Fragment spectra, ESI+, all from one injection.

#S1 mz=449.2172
107.0859, 11 (C8H11+)
279.1375, 11
285.1483, 28
297.1487, 11 (C19H21O3+)
311.1641, 13
331.1542, 20 (C19H23O5+)
339.1591, 13 (C21H23O4+)
371.1850, 13
399.1803, 27 (C23H27O6+)
417.1914, 100 (C23H29O7+)
Identity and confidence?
Likely formula C24H32O8 ([M+H]+, ion C24H33O8+). Estimated probability 0.91. Retention time: 9.4 min.

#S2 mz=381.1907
173.0963, 65 (C12H13O+)
201.0912, 64 (C13H13O2+)
215.1071, 80 (C14H15O2+)
229.1224, 87 (C15H17O2+)
243.1380, 100 (C16H19O2+)
271.1332, 74 (C17H19O3+)
285.1485, 74 (C18H21O3+)
289.1076, 64
289.1440, 64 (C17H21O4+)
303.1591, 88 (C18H23O4+)
Identity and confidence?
Likely formula C20H28O7 ([M+H]+, ion C20H29O7+). Estimated probability 0.92. Retention time: 8.3 min.

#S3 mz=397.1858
199.1120, 65 (C14H15O+)
227.1071, 69
241.1225, 79
245.1171, 65 (C15H17O3+)
259.1333, 91 (C16H19O3+)
287.1280, 100 (C17H19O4+)
301.1433, 58
305.1383, 60
319.1545, 73 (C18H23O5+)
347.1488, 61
Identity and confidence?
Likely formula C20H28O8 ([M+H]+, ion C20H29O8+). Estimated probability 0.96. Retention time: 7.9 min.

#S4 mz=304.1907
139.0753, 4
175.1117, 7 (C12H15O+)
187.1120, 4
201.1274, 5 (C14H17O+)
227.1438, 5 (C16H19O+)
241.1593, 8 (C17H21O+)
245.1532, 4
269.1537, 17 (C18H21O2+)
287.1642, 100 (C18H23O3+)
304.1915, 17 (C18H26NO3+ precursor)
Annotation?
Likely formula C18H22O3 ([M+NH4]+, ion C18H26NO3+). Estimated probability 0.87. Retention time: 9.1 min.

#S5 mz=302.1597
99.0810, 11 (C6H11O+)
121.1015, 10 (C9H13+)
127.0756, 16 (C7H11O2+)
141.0547, 17 (C7H9O3+)
179.1066, 16 (C11H15O2+)
181.1223, 18 (C11H17O2+)
187.0601, 10 (C8H11O5+)
225.1119, 11 (C12H17O4+)
267.1226, 13 (C14H19O5+)
285.1332, 100 (C14H21O6+)
What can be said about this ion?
Likely formula C14H20O6 ([M+NH4]+, ion C14H24NO6+). Estimated probability 0.99. Retention time: 8.9 min.

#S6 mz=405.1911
239.1072, 35 (C16H15O2+)
267.1385, 50 (C18H19O2+)
285.1491, 40 (C18H21O3+)
313.1439, 39 (C19H21O4+)
327.1597, 63 (C20H23O4+)
345.1701, 47 (C20H25O5+)
355.1547, 40 (C21H23O5+)
373.1670, 49
387.1783, 38
405.1921, 100 (C22H29O7+ precursor)
Annotation?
Ion formula C22H29O7+; adduct and structure open. Estimated probability 1.00. Retention time: 8.2 min.

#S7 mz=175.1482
81.0705, 15 (C6H9+)
91.0548, 24 (C7H7+)
95.0860, 11 (C7H11+)
105.0702, 25 (C8H9+)
119.0858, 46 (C9H11+)
133.1013, 48 (C10H13+)
147.0804, 12
147.1168, 26 (C11H15+)
157.1012, 13
175.1482, 100 (C13H19+ precursor)
Annotation?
Ion formula C13H19+; adduct and structure open. May be an in-source fragment. Estimated probability 1.00. Retention time: 9.4 min.

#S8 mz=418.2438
83.0498, 6 (C5H7O+)
101.0602, 10 (C5H9O2+)
111.0444, 27 (C6H7O2+)
129.0548, 18 (C6H9O3+)
147.0652, 7 (C6H11O4+)
183.1018, 8 (C10H15O3+)
201.1122, 67 (C10H17O4+)
255.1595, 6 (C14H23O4+)
273.1703, 8 (C14H25O5+)
401.2174, 100 (C20H33O8+)
What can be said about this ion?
Ion formula C20H36NO8+; adduct and structure open. Estimated probability 1.00. Retention time: 9.7 min.

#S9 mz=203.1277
83.0861, 100 (C6H11+)
93.0704, 7 (C7H9+)
111.0808, 81 (C7H11O+)
125.0963, 5 (C8H13O+)
129.0911, 8 (C7H13O2+)
139.0754, 42 (C8H11O2+)
143.1067, 17 (C8H15O2+)
157.0860, 39 (C8H13O3+)
171.1017, 8 (C9H15O3+)
189.1122, 63 (C9H17O4+)
Annotation?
Likely formula C10H18O4 ([M+H]+, ion C10H19O4+). Likely class: Fatty Acyls. Estimated probability 0.99. Retention time: 8.2 min.
Ranked candidates for C10H18O4 [M+H]+: 8-ethoxy-8-oxooctanoic acid, CCOC(=O)CCCCCCC(=O)O (18%); Dimethyl suberate, COC(=O)CCCCCCC(=O)OC (13%); Sebacic acid, O=C(O)CCCCCCCCC(=O)O (9%); COC(=O)CCCCCCCC(=O)O (8%); something else (52%)

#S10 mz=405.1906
225.1273, 40 (C16H17O+)
267.1379, 41 (C18H19O2+)
285.1486, 38 (C18H21O3+)
295.1327, 43
313.1436, 54 (C19H21O4+)
327.1591, 50 (C20H23O4+)
345.1698, 46 (C20H25O5+)
355.1530, 41
373.1643, 47
405.1921, 100 (C22H29O7+ precursor)
Best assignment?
Ion formula C22H29O7+; adduct and structure open. Estimated probability 1.00. Retention time: 8.8 min.

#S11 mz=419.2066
157.1013, 56 (C12H13+)
239.1084, 57
253.1228, 59 (C17H17O2+)
267.1385, 66 (C18H19O2+)
281.1204, 75
281.1499, 71
299.1286, 59 (C18H19O4+)
309.1488, 57 (C20H21O3+)
341.1754, 78 (C21H25O4+)
419.2097, 100 (C23H31O7+ precursor)
What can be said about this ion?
Ion formula C23H31O7+; adduct and structure open. Estimated probability 0.97. Retention time: 8.7 min.

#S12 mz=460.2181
273.1125, 72
287.1282, 61
291.1234, 63
305.1385, 74
333.1337, 96 (C18H21O6+)
351.1442, 73 (C18H23O7+)
361.1284, 69 (C19H21O7+)
365.1609, 90 (C19H25O7+)
393.1558, 100 (C20H25O8+)
411.1698, 83
Which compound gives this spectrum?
Likely formula C21H30O10 ([M+NH4]+, ion C21H34NO10+). Estimated probability 0.90. Retention time: 7.5 min.

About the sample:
Source given for the study: environmental samples
MS platform: Q Exactive
Preparation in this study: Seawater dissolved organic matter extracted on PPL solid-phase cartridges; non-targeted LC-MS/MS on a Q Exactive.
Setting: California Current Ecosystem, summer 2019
Extract: PPL solid-phase extraction
Material: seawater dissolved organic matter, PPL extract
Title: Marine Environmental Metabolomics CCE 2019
